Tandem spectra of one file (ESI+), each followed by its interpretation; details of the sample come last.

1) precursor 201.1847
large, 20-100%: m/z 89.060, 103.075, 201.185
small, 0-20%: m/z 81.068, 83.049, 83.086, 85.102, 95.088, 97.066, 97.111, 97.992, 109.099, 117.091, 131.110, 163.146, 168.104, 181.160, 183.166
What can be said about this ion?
The ion is C12H25O2+. Likely class: Fatty Acyls. (p = 1.00). It comes off at 5.1 min.
Possible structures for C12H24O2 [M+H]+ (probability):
  Dodecanoic acid, CCCCCCCCCCCC(=O)O (0.22)
  Methyl undecanoate, CCCCCCCCCCC(=O)OC (0.12)
  6,8-dimethyldecanoic acid, CCC(C)CC(C)CCCCC(=O)O (0.08)
  Decyl acetate, CCCCCCCCCCOC(C)=O (0.06)
  not listed (0.52)
Fragment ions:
  83.049 C5H7O+
  83.086 C6H11+
  85.102 C6H13+
  97.066 C6H9O+
  103.075 C5H11O2+ (loss of C7H14)
  117.091 C6H13O2+ (loss of C6H12)
  201.185 C12H25O2+ (precursor)

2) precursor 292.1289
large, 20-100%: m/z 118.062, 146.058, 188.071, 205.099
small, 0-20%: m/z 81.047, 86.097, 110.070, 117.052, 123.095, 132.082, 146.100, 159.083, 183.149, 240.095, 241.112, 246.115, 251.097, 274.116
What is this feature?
C14H18N3O4+; most likely C14H17N3O4 as [M+H]+. No structure assigned. Likely class: Carboxylic acids and derivatives. (p = 0.97). It comes off at 1.2 min.
Possible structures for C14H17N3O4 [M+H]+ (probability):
  NC(CO)C(=O)NC(Cc1c[nH]c2ccccc12)C(=O)O (0.31)
  NC(COC(=O)C(N)Cc1c[nH]c2ccccc12)C(=O)O (0.14)
  not listed (0.55)
Fragment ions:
  86.097 C5H12N+
  110.070 C5H8N3+
  188.071 C11H10NO2+
  274.116 C14H16N3O3+ (loss of H2O)

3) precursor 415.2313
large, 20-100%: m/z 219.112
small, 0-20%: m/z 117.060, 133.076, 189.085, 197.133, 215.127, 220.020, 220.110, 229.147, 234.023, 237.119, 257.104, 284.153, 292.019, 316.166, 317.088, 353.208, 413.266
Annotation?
The ion is C20H32N4NaO4+. Another ion of the same compound would help confirm this. (p = 0.91). It comes off at 1.5 min.
Fragment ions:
  133.076 C8H9N2+
  189.085 C5H14N2NaO4+
  197.133 C15H17+
  219.112 C12H15N2O2+
  237.119 C10H18N2NaO3+
  316.166 C17H22N3O3+ (loss of C3H10NNaO)

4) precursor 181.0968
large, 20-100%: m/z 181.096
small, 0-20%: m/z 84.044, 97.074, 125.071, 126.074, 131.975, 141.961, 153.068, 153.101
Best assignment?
The ion is C9H13N2O2+. (p = 1.00). It comes off at 2.1 min.
Fragment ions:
  84.044 C4H6NO+ (loss of C5H7NO)
  125.071 C6H9N2O+ (loss of C3H4O)
  153.101 C8H13N2O+ (loss of CO)
  181.096 C9H13N2O2+ (precursor)

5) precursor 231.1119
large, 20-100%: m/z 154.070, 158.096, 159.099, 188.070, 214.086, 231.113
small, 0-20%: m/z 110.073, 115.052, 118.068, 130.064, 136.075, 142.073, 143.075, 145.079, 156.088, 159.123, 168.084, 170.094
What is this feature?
The ion is C13H15N2O2+. (p = 0.99). It comes off at 1.6 min.
Possible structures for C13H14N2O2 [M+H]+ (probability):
  Tetrahydroharman-3-carboxylic acid, CC1NC(C(=O)O)Cc2c1[nH]c1ccccc21 (0.20)
  not listed (0.80)
Fragment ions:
  130.064 C9H8N+
  136.075 C8H10NO+ (loss of C5H5NO)
  158.096 C11H12N+ (loss of C2H3NO2)
  188.070 C11H10NO2+ (loss of C2H5N)
  214.086 C13H12NO2+ (loss of NH3)
  231.113 C13H15N2O2+ (precursor)

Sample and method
Study organism: Homo sapiens
Acquired on: maXis
Study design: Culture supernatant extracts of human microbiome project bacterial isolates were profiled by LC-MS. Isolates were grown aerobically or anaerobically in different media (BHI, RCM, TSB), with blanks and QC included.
Sample: material: culture supernatant; medium: tryptic soy broth; strain: Lachnospiraceae sp. 7 1 58FAA; extract: SPE, 100% methanol elution; setting: anaerobic; method: C18 reverse phase, positive ESI, maXis Impact HD
Dataset: HMP cultures full set
Tags: bacteria, cultures, gut
